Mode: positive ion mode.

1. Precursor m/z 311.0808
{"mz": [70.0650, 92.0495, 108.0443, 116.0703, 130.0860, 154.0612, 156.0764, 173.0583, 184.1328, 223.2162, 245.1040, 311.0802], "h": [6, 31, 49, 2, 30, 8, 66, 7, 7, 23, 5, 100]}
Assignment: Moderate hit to Sulfadimethoxine, COc1cc(NS(=O)(=O)c2ccc(N)cc2)nc(OC)n1; C12H14N4O4S as [M+H]+. The formula is firmer than the structure. (Benzenoids / Benzene and substituted derivatives). Observed at 7.1 min.
Peaks:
- 92.0495 C6H6N+
- 108.0443 C6H6NO+
- 154.0612 C6H8N3O2+
- 156.0764 C6H10N3O2+
- 173.0583 C9H7N3O+•
- 245.1040 C12H13N4O2+ loss of H2O2S
- 311.0802 C12H15N4O4S+ precursor

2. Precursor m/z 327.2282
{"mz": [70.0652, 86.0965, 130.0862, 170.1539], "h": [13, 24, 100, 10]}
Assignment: Ion C17H31N2O4+, likely [M+H]+ of C17H30N2O4; structure open. Likely class: Carboxylic acids and derivatives. Observed at 8.2 min.
Peaks:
- 70.0652 C4H8N+
- 86.0965 C5H12N+
- 130.0862 C6H12NO2+
- 170.1539 C10H20NO+

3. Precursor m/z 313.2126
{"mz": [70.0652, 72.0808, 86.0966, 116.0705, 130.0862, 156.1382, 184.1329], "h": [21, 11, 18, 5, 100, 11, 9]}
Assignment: Ion C16H29N2O4+, likely [M+H]+ of C16H28N2O4; structure open. Likely class: Carboxylic acids and derivatives. Observed at 7.6 min.
Peaks:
- 70.0652 C4H8N+
- 72.0808 C4H10N+
- 86.0966 C5H12N+
- 116.0705 C5H10NO2+
- 130.0862 C6H12NO2+
- 156.1382 C9H18NO+
- 184.1329 C10H18NO2+
Ranked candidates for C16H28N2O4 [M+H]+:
- 11% CCCC(=O)NC(C(=O)N1CCCC1C(=O)OC)C(C)CC (in silico)
- 3% CCCC(=O)NC(CC(C)C)C(=O)N1CCCC1C(=O)OC (in silico)
- 86% something else

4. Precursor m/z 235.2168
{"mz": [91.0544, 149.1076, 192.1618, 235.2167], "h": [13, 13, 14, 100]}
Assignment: Composition C15H27N2+; not identified further. Observed at 7.0 min.
Peaks:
- 91.0544 C7H7+
- 149.1076 C9H13N2+ loss of C6H14
- 192.1618 C12H20N2+•
- 235.2167 C15H27N2+ precursor

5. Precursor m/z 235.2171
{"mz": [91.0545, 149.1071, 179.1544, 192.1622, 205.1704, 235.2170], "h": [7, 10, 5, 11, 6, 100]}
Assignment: Composition C15H27N2+; not identified further. Observed at 7.5 min.
Peaks:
- 91.0545 C7H7+
- 149.1071 C9H13N2+ loss of C6H14
- 179.1544 C11H19N2+ loss of C4H8
- 192.1622 C12H20N2+•
- 205.1704 C13H21N2+ loss of C2H6
- 235.2170 C15H27N2+ precursor

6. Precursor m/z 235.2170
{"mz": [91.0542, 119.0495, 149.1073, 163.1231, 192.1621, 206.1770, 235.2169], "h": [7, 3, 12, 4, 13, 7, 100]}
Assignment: Ion C15H27N2+, likely [M+H]+ of C15H26N2; structure open. Likely class: Organonitrogen compounds. Observed at 7.5 min.
Peaks:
- 91.0542 C7H7+
- 149.1073 C9H13N2+ loss of C6H14
- 163.1231 C10H15N2+ loss of C5H12
- 192.1621 C12H20N2+•
- 206.1770 C13H22N2+•
- 235.2169 C15H27N2+ precursor
Ranked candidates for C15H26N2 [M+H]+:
- 22% 1-N,4-N,4-N-tripropylbenzene-1,4-diamine, CCCNc1ccc(N(CCC)CCC)cc1
- 78% something else

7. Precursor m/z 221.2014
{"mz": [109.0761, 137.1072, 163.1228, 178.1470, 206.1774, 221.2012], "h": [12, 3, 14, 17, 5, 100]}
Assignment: Ion C14H25N2+, likely [M+H]+ of C14H24N2; structure open. Observed at 6.9 min.
Peaks:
- 109.0761 C6H9N2+
- 137.1072 C8H13N2+ loss of C6H12
- 163.1228 C10H15N2+ loss of C4H10
- 178.1470 C11H18N2+•
- 206.1774 C13H22N2+•
- 221.2012 C14H25N2+ precursor
Ranked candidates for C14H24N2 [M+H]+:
- 11% 2,5-dimethyl-3,6-bis(2-methylpropyl)pyrazine, Cc1nc(CC(C)C)c(C)nc1CC(C)C
- 6% 2,5-dimethyl-1-N,4-N-di(propan-2-yl)benzene-1,4-diamine, Cc1cc(NC(C)C)c(C)cc1NC(C)C
- 83% something else

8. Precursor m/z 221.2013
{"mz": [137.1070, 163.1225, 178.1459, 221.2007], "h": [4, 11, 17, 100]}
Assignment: Ion C14H25N2+, likely [M+H]+ of C14H24N2; structure open. Observed at 6.9 min.
Peaks:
- 137.1070 C8H13N2+ loss of C6H12
- 163.1225 C10H15N2+ loss of C4H10
- 178.1459 C11H18N2+•
- 221.2007 C14H25N2+ precursor
Ranked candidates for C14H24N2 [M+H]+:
- 23% 2,3-dimethyl-1-N,4-N-di(propan-2-yl)benzene-1,4-diamine, Cc1c(NC(C)C)ccc(NC(C)C)c1C
- 16% 2,5-dimethyl-1-N,4-N-di(propan-2-yl)benzene-1,4-diamine, Cc1cc(NC(C)C)c(C)cc1NC(C)C
- 3% CCC(Nc1cccc(N(C)C)c1)C(C)C
- 58% something else

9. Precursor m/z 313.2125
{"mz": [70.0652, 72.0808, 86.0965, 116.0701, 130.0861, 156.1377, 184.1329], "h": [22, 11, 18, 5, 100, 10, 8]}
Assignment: Ion C16H29N2O4+, likely [M+H]+ of C16H28N2O4; structure open. Likely class: Carboxylic acids and derivatives. Observed at 7.6 min.
Peaks:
- 70.0652 C4H8N+
- 72.0808 C4H10N+
- 86.0965 C5H12N+
- 116.0701 C5H10NO2+
- 130.0861 C6H12NO2+
- 156.1377 C9H18NO+
- 184.1329 C10H18NO2+
Ranked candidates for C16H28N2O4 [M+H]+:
- 11% CCCC(=O)NC(C(=O)N1CCCC1C(=O)OC)C(C)CC (in silico)
- 3% CCCC(=O)NC(CC(C)C)C(=O)N1CCCC1C(=O)OC (in silico)
- 86% something else

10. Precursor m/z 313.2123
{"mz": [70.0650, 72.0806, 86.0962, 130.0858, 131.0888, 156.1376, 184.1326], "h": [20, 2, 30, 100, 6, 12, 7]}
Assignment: Ion C16H29N2O4+, likely [M+H]+ of C16H28N2O4; structure open. Likely class: Carboxylic acids and derivatives. Observed at 7.8 min.
Peaks:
- 70.0650 C4H8N+
- 86.0962 C5H12N+
- 130.0858 C6H12NO2+
- 156.1376 C9H18NO+
- 184.1326 C10H18NO2+
Ranked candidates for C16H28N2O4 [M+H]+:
- 11% CCCC(=O)NC(C(=O)N1CCCC1C(=O)OC)C(C)CC (in silico)
- 3% CCCC(=O)NC(CC(C)C)C(=O)N1CCCC1C(=O)OC (in silico)
- 86% something else

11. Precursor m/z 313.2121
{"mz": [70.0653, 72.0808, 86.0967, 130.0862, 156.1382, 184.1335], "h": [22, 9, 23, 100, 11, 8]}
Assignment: Ion C16H29N2O4+, likely [M+H]+ of C16H28N2O4; structure open. Likely class: Carboxylic acids and derivatives. Observed at 7.4 min.
Peaks:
- 70.0653 C4H8N+
- 72.0808 C4H10N+
- 86.0967 C5H12N+
- 130.0862 C6H12NO2+
- 156.1382 C9H18NO+
- 184.1335 C10H18NO2+
Ranked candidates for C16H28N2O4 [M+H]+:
- 11% CCCC(=O)NC(C(=O)N1CCCC1C(=O)OC)C(C)CC (in silico)
- 3% CCCC(=O)NC(CC(C)C)C(=O)N1CCCC1C(=O)OC (in silico)
- 86% something else

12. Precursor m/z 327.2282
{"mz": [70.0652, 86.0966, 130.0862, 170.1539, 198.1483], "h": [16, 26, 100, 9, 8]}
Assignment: Ion C17H31N2O4+, likely [M+H]+ of C17H30N2O4; structure open. Likely class: Carboxylic acids and derivatives. Observed at 8.2 min.
Peaks:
- 70.0652 C4H8N+
- 86.0966 C5H12N+
- 130.0862 C6H12NO2+
- 170.1539 C10H20NO+
- 198.1483 C11H20NO2+

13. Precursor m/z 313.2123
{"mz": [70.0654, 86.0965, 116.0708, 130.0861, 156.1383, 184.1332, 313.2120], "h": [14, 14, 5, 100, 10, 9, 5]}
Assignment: Ion C16H29N2O4+, likely [M+H]+ of C16H28N2O4; structure open. Likely class: Carboxylic acids and derivatives. Observed at 7.2 min.
Peaks:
- 70.0654 C4H8N+
- 86.0965 C5H12N+
- 116.0708 C5H10NO2+
- 130.0861 C6H12NO2+
- 156.1383 C9H18NO+
- 184.1332 C10H18NO2+
- 313.2120 C16H29N2O4+ precursor
Ranked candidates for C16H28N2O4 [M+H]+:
- 11% CCCC(=O)NC(C(=O)N1CCCC1C(=O)OC)C(C)CC (in silico)
- 3% CCCC(=O)NC(CC(C)C)C(=O)N1CCCC1C(=O)OC (in silico)
- 86% something else

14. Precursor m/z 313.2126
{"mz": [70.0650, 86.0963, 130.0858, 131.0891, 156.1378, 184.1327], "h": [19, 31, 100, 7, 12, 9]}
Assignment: Ion C16H29N2O4+, likely [M+H]+ of C16H28N2O4; structure open. Likely class: Carboxylic acids and derivatives. Observed at 7.8 min.
Peaks:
- 70.0650 C4H8N+
- 86.0963 C5H12N+
- 130.0858 C6H12NO2+
- 156.1378 C9H18NO+
- 184.1327 C10H18NO2+
Ranked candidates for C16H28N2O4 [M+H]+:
- 11% CCCC(=O)NC(C(=O)N1CCCC1C(=O)OC)C(C)CC (in silico)
- 3% CCCC(=O)NC(CC(C)C)C(=O)N1CCCC1C(=O)OC (in silico)
- 86% something else

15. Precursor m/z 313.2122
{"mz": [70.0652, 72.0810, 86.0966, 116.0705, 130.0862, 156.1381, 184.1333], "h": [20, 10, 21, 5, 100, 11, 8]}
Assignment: Ion C16H29N2O4+, likely [M+H]+ of C16H28N2O4; structure open. Likely class: Carboxylic acids and derivatives. Observed at 7.4 min.
Peaks:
- 70.0652 C4H8N+
- 72.0810 C4H10N+
- 86.0966 C5H12N+
- 116.0705 C5H10NO2+
- 130.0862 C6H12NO2+
- 156.1381 C9H18NO+
- 184.1333 C10H18NO2+
Ranked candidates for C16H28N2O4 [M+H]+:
- 11% CCCC(=O)NC(C(=O)N1CCCC1C(=O)OC)C(C)CC (in silico)
- 3% CCCC(=O)NC(CC(C)C)C(=O)N1CCCC1C(=O)OC (in silico)
- 86% something else

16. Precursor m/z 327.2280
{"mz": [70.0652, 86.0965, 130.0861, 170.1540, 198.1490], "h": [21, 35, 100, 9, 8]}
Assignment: Composition C17H31N2O4+; not identified further. Likely class: Carboxylic acids and derivatives. Observed at 8.2 min.
Peaks:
- 70.0652 C4H8N+
- 86.0965 C5H12N+
- 130.0861 C6H12NO2+
- 170.1540 C10H20NO+
- 198.1490 C11H20NO2+

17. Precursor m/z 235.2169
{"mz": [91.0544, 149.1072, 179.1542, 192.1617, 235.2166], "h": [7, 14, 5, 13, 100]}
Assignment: Composition C15H27N2+; not identified further. Observed at 7.4 min.
Peaks:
- 91.0544 C7H7+
- 149.1072 C9H13N2+ loss of C6H14
- 179.1542 C11H19N2+ loss of C4H8
- 192.1617 C12H20N2+•
- 235.2166 C15H27N2+ precursor

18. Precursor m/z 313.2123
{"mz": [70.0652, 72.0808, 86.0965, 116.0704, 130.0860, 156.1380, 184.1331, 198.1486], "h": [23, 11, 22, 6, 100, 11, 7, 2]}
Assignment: Ion C16H29N2O4+, likely [M+H]+ of C16H28N2O4; structure open. Likely class: Carboxylic acids and derivatives. Observed at 7.3 min.
Peaks:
- 70.0652 C4H8N+
- 72.0808 C4H10N+
- 86.0965 C5H12N+
- 116.0704 C5H10NO2+
- 130.0860 C6H12NO2+
- 156.1380 C9H18NO+
- 184.1331 C10H18NO2+
Ranked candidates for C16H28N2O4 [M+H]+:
- 11% CCCC(=O)NC(C(=O)N1CCCC1C(=O)OC)C(C)CC (in silico)
- 3% CCCC(=O)NC(CC(C)C)C(=O)N1CCCC1C(=O)OC (in silico)
- 86% something else

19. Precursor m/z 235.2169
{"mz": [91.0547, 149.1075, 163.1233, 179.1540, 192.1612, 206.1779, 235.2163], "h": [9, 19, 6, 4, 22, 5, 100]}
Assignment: Ion C15H27N2+, likely [M+H]+ of C15H26N2; structure open. Observed at 7.2 min.
Peaks:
- 91.0547 C7H7+
- 149.1075 C9H13N2+ loss of C6H14
- 163.1233 C10H15N2+ loss of C5H12
- 179.1540 C11H19N2+ loss of C4H8
- 192.1612 C12H20N2+•
- 206.1779 C13H22N2+•
- 235.2163 C15H27N2+ precursor

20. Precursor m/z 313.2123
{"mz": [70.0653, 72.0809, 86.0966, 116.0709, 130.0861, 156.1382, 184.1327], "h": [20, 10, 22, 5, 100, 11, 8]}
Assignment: Ion C16H29N2O4+, likely [M+H]+ of C16H28N2O4; structure open. Likely class: Carboxylic acids and derivatives. Observed at 7.3 min.
Peaks:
- 70.0653 C4H8N+
- 72.0809 C4H10N+
- 86.0966 C5H12N+
- 116.0709 C5H10NO2+
- 130.0861 C6H12NO2+
- 156.1382 C9H18NO+
- 184.1327 C10H18NO2+
Ranked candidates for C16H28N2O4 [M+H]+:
- 11% CCCC(=O)NC(C(=O)N1CCCC1C(=O)OC)C(C)CC (in silico)
- 3% CCCC(=O)NC(CC(C)C)C(=O)N1CCCC1C(=O)OC (in silico)
- 86% something else

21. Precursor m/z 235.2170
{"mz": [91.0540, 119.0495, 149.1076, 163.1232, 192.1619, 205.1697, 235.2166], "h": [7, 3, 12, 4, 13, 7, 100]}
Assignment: Ion C15H27N2+, likely [M+H]+ of C15H26N2; structure open. Likely class: Organonitrogen compounds. Observed at 7.5 min.
Peaks:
- 91.0540 C7H7+
- 149.1076 C9H13N2+ loss of C6H14
- 163.1232 C10H15N2+ loss of C5H12
- 192.1619 C12H20N2+•
- 205.1697 C13H21N2+ loss of C2H6
- 235.2166 C15H27N2+ precursor
Ranked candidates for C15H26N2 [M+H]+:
- 22% 1-N,4-N,4-N-tripropylbenzene-1,4-diamine, CCCNc1ccc(N(CCC)CCC)cc1
- 78% something else

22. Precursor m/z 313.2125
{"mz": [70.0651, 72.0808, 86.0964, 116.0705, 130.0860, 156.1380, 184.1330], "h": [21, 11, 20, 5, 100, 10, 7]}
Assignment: Ion C16H29N2O4+, likely [M+H]+ of C16H28N2O4; structure open. Likely class: Carboxylic acids and derivatives. Observed at 7.6 min.
Peaks:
- 70.0651 C4H8N+
- 72.0808 C4H10N+
- 86.0964 C5H12N+
- 116.0705 C5H10NO2+
- 130.0860 C6H12NO2+
- 156.1380 C9H18NO+
- 184.1330 C10H18NO2+
Ranked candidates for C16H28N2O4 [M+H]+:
- 11% CCCC(=O)NC(C(=O)N1CCCC1C(=O)OC)C(C)CC (in silico)
- 3% CCCC(=O)NC(CC(C)C)C(=O)N1CCCC1C(=O)OC (in silico)
- 86% something else

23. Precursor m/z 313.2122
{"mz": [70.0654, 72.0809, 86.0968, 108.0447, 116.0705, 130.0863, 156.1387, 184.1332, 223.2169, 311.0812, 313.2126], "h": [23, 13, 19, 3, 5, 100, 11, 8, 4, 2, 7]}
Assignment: Ion C16H29N2O4+, likely [M+H]+ of C16H28N2O4; structure open. Likely class: Carboxylic acids and derivatives. Observed at 7.1 min.
Peaks:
- 70.0654 C4H8N+
- 72.0809 C4H10N+
- 86.0968 C5H12N+
- 116.0705 C5H10NO2+
- 130.0863 C6H12NO2+
- 156.1387 C9H18NO+
- 184.1332 C10H18NO2+
- 313.2126 C16H29N2O4+ precursor
Ranked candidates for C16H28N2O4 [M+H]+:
- 11% CCCC(=O)NC(C(=O)N1CCCC1C(=O)OC)C(C)CC (in silico)
- 3% CCCC(=O)NC(CC(C)C)C(=O)N1CCCC1C(=O)OC (in silico)
- 86% something else

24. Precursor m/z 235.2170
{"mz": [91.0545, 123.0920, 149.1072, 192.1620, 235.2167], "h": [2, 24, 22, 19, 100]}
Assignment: Ion C15H27N2+, likely [M+H]+ of C15H26N2; structure open. Observed at 8.0 min.
Peaks:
- 91.0545 C7H7+
- 123.0920 C7H11N2+
- 149.1072 C9H13N2+ loss of C6H14
- 192.1620 C12H20N2+•
- 235.2167 C15H27N2+ precursor

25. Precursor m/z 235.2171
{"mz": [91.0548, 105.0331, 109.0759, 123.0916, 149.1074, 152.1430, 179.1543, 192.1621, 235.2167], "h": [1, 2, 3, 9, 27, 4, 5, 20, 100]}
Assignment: Ion C15H27N2+, likely [M+H]+ of C15H26N2; structure open. Observed at 8.0 min.
Peaks:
- 91.0548 C7H7+
- 109.0759 C6H9N2+
- 123.0916 C7H11N2+
- 149.1074 C9H13N2+ loss of C6H14
- 152.1430 C10H18N+ loss of C5H9N
- 179.1543 C11H19N2+ loss of C4H8
- 192.1621 C12H20N2+•
- 235.2167 C15H27N2+ precursor

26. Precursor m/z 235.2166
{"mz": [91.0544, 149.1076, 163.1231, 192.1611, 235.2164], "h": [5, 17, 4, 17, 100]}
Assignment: Ion C15H27N2+, likely [M+H]+ of C15H26N2; structure open. Likely class: Organonitrogen compounds. Observed at 7.2 min.
Peaks:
- 91.0544 C7H7+
- 149.1076 C9H13N2+ loss of C6H14
- 163.1231 C10H15N2+ loss of C5H12
- 192.1611 C12H20N2+•
- 235.2164 C15H27N2+ precursor
Ranked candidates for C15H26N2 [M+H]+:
- 22% 1-N,4-N,4-N-tripropylbenzene-1,4-diamine, CCCNc1ccc(N(CCC)CCC)cc1
- 78% something else

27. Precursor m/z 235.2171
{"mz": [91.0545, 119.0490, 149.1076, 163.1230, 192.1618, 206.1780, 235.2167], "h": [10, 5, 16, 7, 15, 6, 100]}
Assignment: Ion C15H27N2+, likely [M+H]+ of C15H26N2; structure open. Likely class: Organonitrogen compounds. Observed at 7.6 min.
Peaks:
- 91.0545 C7H7+
- 149.1076 C9H13N2+ loss of C6H14
- 163.1230 C10H15N2+ loss of C5H12
- 192.1618 C12H20N2+•
- 206.1780 C13H22N2+•
- 235.2167 C15H27N2+ precursor
Ranked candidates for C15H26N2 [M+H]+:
- 22% 1-N,4-N,4-N-tripropylbenzene-1,4-diamine, CCCNc1ccc(N(CCC)CCC)cc1
- 78% something else

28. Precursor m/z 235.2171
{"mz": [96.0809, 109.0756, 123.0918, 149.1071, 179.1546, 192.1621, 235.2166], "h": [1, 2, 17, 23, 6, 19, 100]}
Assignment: Ion C15H27N2+, likely [M+H]+ of C15H26N2; structure open. Observed at 8.0 min.
Peaks:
- 96.0809 C6H10N+
- 109.0756 C6H9N2+
- 123.0918 C7H11N2+
- 149.1071 C9H13N2+ loss of C6H14
- 179.1546 C11H19N2+ loss of C4H8
- 192.1621 C12H20N2+•
- 235.2166 C15H27N2+ precursor

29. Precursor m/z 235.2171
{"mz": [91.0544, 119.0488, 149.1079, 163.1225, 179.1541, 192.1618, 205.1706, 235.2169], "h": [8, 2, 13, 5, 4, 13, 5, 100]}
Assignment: Ion C15H27N2+, likely [M+H]+ of C15H26N2; structure open. Observed at 7.4 min.
Peaks:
- 91.0544 C7H7+
- 149.1079 C9H13N2+ loss of C6H14
- 163.1225 C10H15N2+ loss of C5H12
- 179.1541 C11H19N2+ loss of C4H8
- 192.1618 C12H20N2+•
- 205.1706 C13H21N2+ loss of C2H6
- 235.2169 C15H27N2+ precursor

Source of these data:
Organism or sample type: Pseudoalteromonas
Instrument: impact II
Preparation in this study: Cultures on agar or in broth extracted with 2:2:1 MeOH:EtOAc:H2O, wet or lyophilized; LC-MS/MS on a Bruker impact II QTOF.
Strain: Cnat-2-18
Extract: Wet
Medium: agar
Study: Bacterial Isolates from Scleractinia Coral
